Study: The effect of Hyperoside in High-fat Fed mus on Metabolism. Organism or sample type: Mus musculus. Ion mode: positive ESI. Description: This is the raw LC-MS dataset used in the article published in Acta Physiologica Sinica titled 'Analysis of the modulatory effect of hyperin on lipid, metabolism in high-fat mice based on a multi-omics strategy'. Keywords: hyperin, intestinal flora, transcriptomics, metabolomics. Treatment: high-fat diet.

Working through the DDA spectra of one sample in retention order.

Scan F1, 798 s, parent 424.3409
strong (>30%): 85.0287 [C4H5O2+]
medium (5-30%): 424.3411 [C25H46NO4+ (precursor)] 83.0859 [C6H11+] 69.0704 [C5H9+] 60.0814 [C3H10N+]
weak (<5%): 144.1016 [C7H14NO2+] 97.1014 [C7H13+] 95.0857 81.0703 55.0549
Annotation: Composition C25H46NO4+; not identified further. (p = 1.00)

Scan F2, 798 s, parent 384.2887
strong (>30%): 343.2624 [C23H35O2+ (C2H3N lost)] 325.2519 [C23H33O+ (C2H5NO lost)] 307.2413 [C23H31+ (C2H7NO2 lost)] 283.2414 [C21H31+]
medium (5-30%): 384.2893 [C25H38NO2+ (precursor)] 215.1791 [C16H23+] 181.1220 [C11H17O2+] 175.1478 [C13H19+] 161.1321 [C12H17+] 81.0703 [C6H9+]
Annotation: Composition C25H38NO2+; not identified further. Likely class: Steroids and steroid derivatives. (p = 0.97)

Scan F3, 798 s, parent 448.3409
strong (>30%): 448.3414 [C27H46NO4+ (precursor)] 85.0288 [C4H5O2+]
medium (5-30%): 144.1017 [C7H14NO2+] 121.1011 [C9H13+] 107.0856 [C8H11+] 95.0858 [C7H11+] 93.0702 [C7H9+] 81.0703 [C6H9+] 67.0548 [C5H7+] 60.0815 [C3H10N+]
Annotation: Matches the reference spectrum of CAR 20:4: C27H45NO4, ion [M+H]+. Double-bond position and branching are not determined.

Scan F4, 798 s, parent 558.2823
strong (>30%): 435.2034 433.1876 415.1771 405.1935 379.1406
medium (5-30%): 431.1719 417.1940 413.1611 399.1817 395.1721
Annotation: No annotation.

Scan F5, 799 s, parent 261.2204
strong (>30%): 261.2209 [C18H29O+ (precursor)] 243.2103 [C18H27+ (H2O lost)] 201.1636 [C15H21+ (C3H8O lost)] 135.1167 [C10H15+] 121.1011 [C9H13+] 95.0859 [C7H11+]
medium (5-30%): 161.1322 [C12H17+] 147.1166 [C11H15+] 133.1010 [C10H13+] 81.0703 [C6H9+]
Annotation: Composition C18H29O+; not identified further. (p = 1.00)

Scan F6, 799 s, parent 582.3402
strong (>30%): 192.0652 [C10H10NO3+] 174.0547 [C10H8NO2+] 146.0598 [C9H8NO+]
medium (5-30%): 355.2619 [C24H35O2+]
weak (<5%): 337.2522 175.0712 147.0762 136.0425 81.0703
Annotation: Likely formula C34H47NO7 ([M+H]+, ion C34H48NO7+). (p = 0.95).
Chance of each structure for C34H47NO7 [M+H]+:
  0.17 CC(CCC(=O)O)C1CCC2C3C(O)CC4CC(OC(=O)CC5C(=O)Nc6ccccc65)CCC4(C)C3CC(O)C12C (in silico)
  0.83 not listed

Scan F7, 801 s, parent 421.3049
strong (>30%): 403.2945 [C24H39N2O3+ (H2O lost)] 344.2586 [C22H34NO2+ (C2H7NO2 lost)] 273.1845 [C18H25O2+] 245.1895 [C17H25O+] 175.0751 [C11H11O2+] 131.1177 [C6H15N2O+] 114.0914 [C6H12NO+] 81.0704 [C6H9+]
medium (5-30%): 255.1735 147.0800 [C10H11O+]
Annotation: Likely formula C24H40N2O4 ([M+H]+, ion C24H41N2O4+). (p = 0.81)

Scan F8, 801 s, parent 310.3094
strong (>30%): 70.0657 [C4H8N+]
medium (5-30%): 310.3100 [C20H40NO+ (precursor)] 270.2787 [C17H36NO+ (C3H4 lost)] 83.0859 [C6H11+]
weak (<5%): 97.1014 [C7H13+] 95.0860 81.0704 71.0861 69.0705 [C5H9+] 57.0706
Annotation: Composition C20H40NO+; not identified further. (p = 0.91)

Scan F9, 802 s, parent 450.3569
strong (>30%): 450.3574 [C27H48NO4+ (precursor)] 137.1323 [C10H17+] 123.1168 [C9H15+] 109.1013 [C8H13+] 95.0858 [C7H11+] 85.0288 [C4H5O2+] 81.0703 [C6H9+] 69.0704 [C5H9+] 60.0815 [C3H10N+]
medium (5-30%): 144.1018 [C7H14NO2+]
Annotation: Composition C27H48NO4+; not identified further. (p = 0.99)

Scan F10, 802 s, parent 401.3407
strong (>30%): 401.3416 [C27H45O2+ (precursor)] 383.3313 [C27H43O+ (H2O lost)] 365.3213 342.2497 109.1013 [C8H13+] 95.0858 [C7H11+] 85.0288 [C4H5O2+] 81.0703 [C6H9+]
medium (5-30%): 159.1167 [C12H15+] 83.0860 [C6H11+]
Annotation: Composition C27H45O2+; not identified further. (p = 1.00).
Chance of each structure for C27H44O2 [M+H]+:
  0.24 5alpha-Cholestane-3,6-dione, CC(C)CCCC(C)C1CCC2C3CC(=O)C4CC(=O)CCC4(C)C3CCC12C
  0.06 CC(C)CCCC(C)C1CCC2C3CCC4CC(=O)C(=O)CC4(C)C3CCC12C
  0.06 alfacalcidol, C=C1C(=CC=C2CCCC3(C)C2CCC3C(C)CCCC(C)C)CC(O)CC1O
  0.05 cholesta-5,7-dien-3beta,25-diol, CC(CCCC(C)(C)O)C1CCC2C3=CC=C4CC(O)CCC4(C)C3CCC21C
  0.59 not listed

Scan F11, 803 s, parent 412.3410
strong (>30%): 85.0288 [C4H5O2+]
medium (5-30%): 412.3414 [C24H46NO4+ (precursor)] 60.0815 [C3H10N+]
weak (<5%): 353.2696 251.2364 144.1018 97.1016
Annotation: [M+H]+ of CAR 17:1, C24H45NO4 (rule-based lipid annotation). The chain is known only by its carbons and double bonds.

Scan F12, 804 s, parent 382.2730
strong (>30%): 341.2468 [C23H33O2+ (C2H3N lost)] 254.2023 [C19H26+•]
medium (5-30%): 323.2364 [C23H31O+ (C2H5NO lost)] 281.2259 [C21H29+] 255.2099 [C19H27+] 213.1633 [C16H21+] 159.1167 [C12H15+] 147.1166 [C11H15+] 107.0856 [C8H11+] 81.0703 [C6H9+]
Annotation: Ion formula probably C25H36NO2+. (p = 0.88)

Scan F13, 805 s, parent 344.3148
strong (>30%): 283.2625 [C18H35O2+ (C2H7NO lost)] 88.0760 [C4H10NO+]
medium (5-30%): 344.3151 [C20H42NO3+ (precursor)] 300.2890 [C18H38NO2+ (C2H4O lost)] 282.2784 [C18H36NO+ (C2H6O2 lost)] 106.0864 [C4H12NO2+] 70.0657 [C4H8N+] 60.0451 [C2H6NO+]
weak (<5%): 95.0858 74.0606
Annotation: Likely formula C20H41NO3 ([M+H]+, ion C20H42NO3+). (p = 0.93).
Chance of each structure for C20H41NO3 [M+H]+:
  0.45 N,N-bis(2-hydroxyethyl)hexadecanamide, CCCCCCCCCCCCCCCC(=O)N(CCO)CCO
  0.05 2-(2-hydroxyethylamino)ethyl hexadecanoate, CCCCCCCCCCCCCCCC(=O)OCCNCCO (in silico)
  0.50 not listed

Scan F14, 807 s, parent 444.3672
strong (>30%): 444.3673 [C25H50NO5+ (precursor)] 85.0288 [C4H5O2+]
medium (5-30%): 145.0493 [C6H9O4+] 105.0336 [C7H5O+] 60.0815 [C3H10N+]
weak (<5%): 224.1065 194.1173 144.1017 134.0962 103.0392 [C4H7O3+]
Annotation: Fragments are those of a acylcarnitine. Mass fits CAR 18:0;O, C25H49NO5, as [M+H]+. The places of the oxygens and of any double bond are not determined.

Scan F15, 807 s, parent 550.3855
strong (>30%): 184.0732 [C5H15NO4P+] 104.1072 [C5H14NO+]
medium (5-30%): 86.0968 [C5H12N+]
weak (<5%): 532.3763 [C28H55NO6P+ (H2O lost)] 124.9997 60.0815
Annotation: Lipid: LPC 20:1 (C28H56NO7P, [M+H]+). The chain is known only by its carbons and double bonds.

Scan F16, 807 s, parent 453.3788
strong (>30%): 453.3796 [C25H49N4O3+ (precursor)] 436.3529 [C25H46N3O3+ (NH3 lost)] 172.1078 [C7H14N3O2+]
medium (5-30%): 394.3309 [C24H44NO3+ (CH5N3 lost)] 341.2470 323.2359 130.0863 [C6H12NO2+] 104.1072 [C5H14NO+] 95.0858 [C7H11+] 70.0656 [C4H8N+]
Annotation: Likely formula C25H48N4O3 ([M+H]+, ion C25H49N4O3+). (p = 0.91)

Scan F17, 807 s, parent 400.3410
strong (>30%): 85.0288 [C4H5O2+]
medium (5-30%): 400.3411 [C23H46NO4+ (precursor)] 341.2721 60.0815 [C3H10N+]
weak (<5%): 239.2364 144.1016
Annotation: Composition C23H46NO4+; not identified further. (p = 1.00)

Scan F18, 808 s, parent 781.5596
strong (>30%): 373.2729 [C24H37O3+] 355.2624 [C24H35O2+] 337.2520 [C24H33O+]
medium (5-30%): 319.2410 [C24H31+] 184.0733
weak (<5%): 247.1689 227.1795 173.1320 159.1169 [C12H15+] 86.0967
Annotation: Composition C48H77O8+; not identified further. (p = 1.00)

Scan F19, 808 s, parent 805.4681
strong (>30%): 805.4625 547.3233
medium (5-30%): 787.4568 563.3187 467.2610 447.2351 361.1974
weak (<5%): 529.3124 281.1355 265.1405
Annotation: No confident match or formula.

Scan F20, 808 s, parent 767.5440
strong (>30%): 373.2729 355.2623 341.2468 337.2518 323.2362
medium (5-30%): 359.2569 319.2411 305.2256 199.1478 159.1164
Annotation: Unknown.

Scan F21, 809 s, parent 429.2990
strong (>30%): 411.2866 383.2938 [C26H39O2+ (CH2O2 lost)] 253.1945 [C19H25+] 165.0908 [C10H13O2+] 159.1165 [C12H15+] 145.1010 [C11H13+] 109.1013 [C8H13+] 107.0856 [C8H11+] 95.0858 [C7H11+]
medium (5-30%): 213.1635 [C16H21+]
Annotation: Composition C27H41O4+; not identified further. (p = 1.00)

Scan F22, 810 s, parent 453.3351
strong (>30%): 453.3346 [C30H45O3+ (precursor)] 215.1789 [C16H23+] 201.1634 [C15H21+] 187.1480 [C14H19+] 175.1479 [C13H19+] 161.1321 [C12H17+] 159.1166 [C12H15+] 147.1166 [C11H15+] 109.1013 [C8H13+] 95.0858 [C7H11+]
Annotation: Composition C30H45O3+; not identified further. (p = 1.00)

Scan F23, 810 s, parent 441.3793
strong (>30%): 441.3792 [C24H49N4O3+ (precursor)] 158.0921 [C6H12N3O2+]
medium (5-30%): 424.3525 [C24H46N3O3+ (NH3 lost)] 382.3305 [C23H44NO3+ (CH5N3 lost)] 175.1187 [C6H15N4O2+] 116.0706 [C5H10NO2+] 115.0866 [C5H11N2O+] 112.0870 [C5H10N3+] 70.0656 [C4H8N+]
weak (<5%): 381.3462 [C23H45N2O2+ (CH4N2O lost)]
Annotation: C24H48N4O3, [M+H]+: CCCCCCCCCCCCCCCCCC(=O)NC(CCCNC(=N)N)C(=O)O or an isomer (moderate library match). Branching and double-bond position are not determined by this spectrum.

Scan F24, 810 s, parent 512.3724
strong (>30%): 453.3358 [C30H45O3+ (C2H5NO lost)] 435.3247 [C30H43O2+ (C2H7NO2 lost)] 221.1532 [C14H21O2+] 215.1789 [C16H23+] 205.1585 [C14H21O+] 201.1633 [C15H21+] 187.1477 [C14H19+] 175.1478 [C13H19+] 95.0858 [C7H11+]
medium (5-30%): 219.1739 [C15H23O+]
Annotation: Ion C32H50NO4+; neutral C32H46O4, RDBE 10; structure open.

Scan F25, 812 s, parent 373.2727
strong (>30%): 373.2732 [C24H37O3+ (precursor)] 355.2626 [C24H35O2+ (H2O lost)] 215.1790 [C16H23+] 161.1322 [C12H17+]
medium (5-30%): 201.1634 [C15H21+] 175.1476 [C13H19+] 149.1323 [C11H17+] 147.1165 [C11H15+] 135.1167 [C10H15+] 95.0858 [C7H11+]
Annotation: Composition C24H37O3+; not identified further. May be an in-source fragment. (p = 1.00) Co-elutes with F20, which gives this ion as a fragment: possibly formed in the source.

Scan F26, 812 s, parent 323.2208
strong (>30%): 305.2099 123.0440 [C7H7O2+]
medium (5-30%): 277.2159 [C18H29O2+ (CH2O2 lost)] 163.0751 [C10H11O2+] 62.0607
weak (<5%): 149.0596 [C9H9O2+] 137.0596 111.0441 95.0859 [C7H11+] 81.0704
Annotation: Likely formula C19H30O4 ([M+H]+, ion C19H31O4+). (p = 0.98).
Chance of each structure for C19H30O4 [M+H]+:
  0.17 O=C(O)CCCCCCCCCCCCc1cc(O)cc(O)c1 (in silico)
  0.83 not listed

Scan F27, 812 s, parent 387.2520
strong (>30%): 387.2504 [C24H35O4+ (precursor)] 369.2407 351.2310 [C24H31O2+ (2 H2O lost)] 341.2469 [C23H33O2+ (CH2O2 lost)] 333.2207 [C24H29O+ (3 H2O lost)] 323.2357 [C23H31O+ (CH2O2 + H2O lost)] 147.1166 [C11H15+] 95.0858 [C7H11+]
medium (5-30%): 161.1320 [C12H17+] 81.0703 [C6H9+]
Annotation: Composition C24H35O4+; not identified further. (p = 0.99)

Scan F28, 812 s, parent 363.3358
strong (>30%): 363.3363 [C23H43N2O+ (precursor)] 345.3257 [C23H41N2+ (H2O lost)]
medium (5-30%): 149.1071 [C9H13N2+]
weak (<5%): 346.3291
Annotation: Likely formula C23H42N2O ([M+H]+, ion C23H43N2O+). (p = 0.95)

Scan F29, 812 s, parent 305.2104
strong (>30%): 123.0440 [C7H7O2+]
medium (5-30%): 305.2082 [C19H29O3+ (precursor)] 163.0751 [C10H11O2+] 161.0957 [C11H13O+] 121.1012 [C9H13+] 109.1013 [C8H13+] 95.0858 [C7H11+] 81.0703 [C6H9+] 69.0705 [C5H9+]
weak (<5%): 83.0860 [C6H11+]
Annotation: Composition C19H29O3+; not identified further. (p = 0.95) Co-elutes with F26, which gives this ion as a fragment: possibly formed in the source.

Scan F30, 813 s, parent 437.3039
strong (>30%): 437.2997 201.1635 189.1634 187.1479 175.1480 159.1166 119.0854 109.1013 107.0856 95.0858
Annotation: No annotation.

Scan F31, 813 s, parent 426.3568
strong (>30%): 85.0287 [C4H5O2+]
medium (5-30%): 426.3568 [C25H48NO4+ (precursor)] 60.0814 [C3H10N+]
weak (<5%): 367.2836 144.1016
Annotation: Composition C25H48NO4+; not identified further. Likely class: Fatty Acyls. (p = 1.00)

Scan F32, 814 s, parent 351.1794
strong (>30%): 197.0806 [C10H13O4+]
medium (5-30%): 333.2206 333.1687 [C19H25O5+ (H2O lost)] 315.1590 [C19H23O4+ (2 H2O lost)] 255.1370 [C17H19O2+ (C2H8O4 lost)] 241.1220 [C16H17O2+] 235.0961 [C13H15O4+] 181.0856 [C10H13O3+] 109.1012 [C8H13+]
weak (<5%): 273.1479 [C17H21O3+ (C2H6O3 lost)]
Annotation: Likely formula C19H26O6 ([M+H]+, ion C19H27O6+). (p = 0.80)

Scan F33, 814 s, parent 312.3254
strong (>30%): 312.3256 [C20H42NO+ (precursor)]
medium (5-30%): 294.3150 [C20H40N+ (H2O lost)] 282.3147 [C19H40N+ (CH2O lost)] 109.1013 [C8H13+] 95.0858 [C7H11+] 83.0860 [C6H11+] 81.0704 [C6H9+] 71.0861 [C5H11+] 60.0451 [C2H6NO+] 57.0706 [C4H9+]
Annotation: Composition C20H42NO+; not identified further. (p = 1.00)

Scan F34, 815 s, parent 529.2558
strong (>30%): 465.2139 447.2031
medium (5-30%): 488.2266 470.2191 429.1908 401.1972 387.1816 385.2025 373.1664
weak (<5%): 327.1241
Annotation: Not annotated.

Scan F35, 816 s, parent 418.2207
strong (>30%): 191.1063 [C12H15O2+] 117.0546 [C5H9O3+]
medium (5-30%): 173.0957 [C12H13O+] 161.0958 [C11H13O+] 135.0802 [C9H11O+] 119.0854 [C9H11+] 57.0342 [C3H5O+]
weak (<5%): 251.1270 120.0889
Annotation: Likely formula C23H28O6 ([M+NH4]+, ion C23H32NO6+). Likely class: Benzene and substituted derivatives. (p = 0.98).
Chance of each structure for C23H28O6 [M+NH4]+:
  0.46 CC(=O)OCC(O)COc1ccc(C(C)(C)c2ccc(OCC3CO3)cc2)cc1
  0.04 CC(=O)OC(CO)COc1ccc(C(C)(C)c2ccc(OCC3CO3)cc2)cc1 (in silico)
  0.50 not listed

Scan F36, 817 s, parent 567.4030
strong (>30%): 423.3612 [C30H47O+] 203.1791 [C15H23+] 201.1635 [C15H21+] 189.1633 [C14H21+] 177.1635 [C13H21+] 149.1323 [C11H17+] 145.0492 [C6H9O4+] 111.0806 [C7H11O+] 109.1013 [C8H13+] 95.0858 [C7H11+]
Annotation: Ion formula probably C36H55O5+. (p = 0.84)

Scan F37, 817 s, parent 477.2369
strong (>30%): 358.2004 [C21H28NO4+] 193.0969 [C10H13N2O2+] 191.1064 [C12H15O2+]
medium (5-30%): 173.0958 [C12H13O+] 135.0802 [C9H11O+] 94.0654 [C6H8N+] 74.0605 [C3H8NO+] 56.0502 [C3H6N+]
weak (<5%): 161.0956 [C11H13O+] 85.0288 [C4H5O2+]
Annotation: Likely formula C28H32N2O5 ([M+H]+, ion C28H33N2O5+). Likely class: Benzene and substituted derivatives. (p = 0.95).
Chance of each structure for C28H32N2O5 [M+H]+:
  0.25 CC(C)(c1ccc(OCC(O)CNC(=O)Nc2ccccc2)cc1)c1ccc(OCC2CO2)cc1 (in silico)
  0.75 not listed

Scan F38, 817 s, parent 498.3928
strong (>30%): 313.2742 [C19H37O3+] 233.1895 [C16H25O+] 215.1790 [C16H23+] 205.1583 [C14H21O+] 189.1635 [C14H21+] 175.1479 [C13H19+] 161.1321 [C12H17+] 149.1322 [C11H17+] 109.1012 [C8H13+] 95.0858 [C7H11+]
Annotation: Composition C32H52NO3+; not identified further. (p = 0.97)
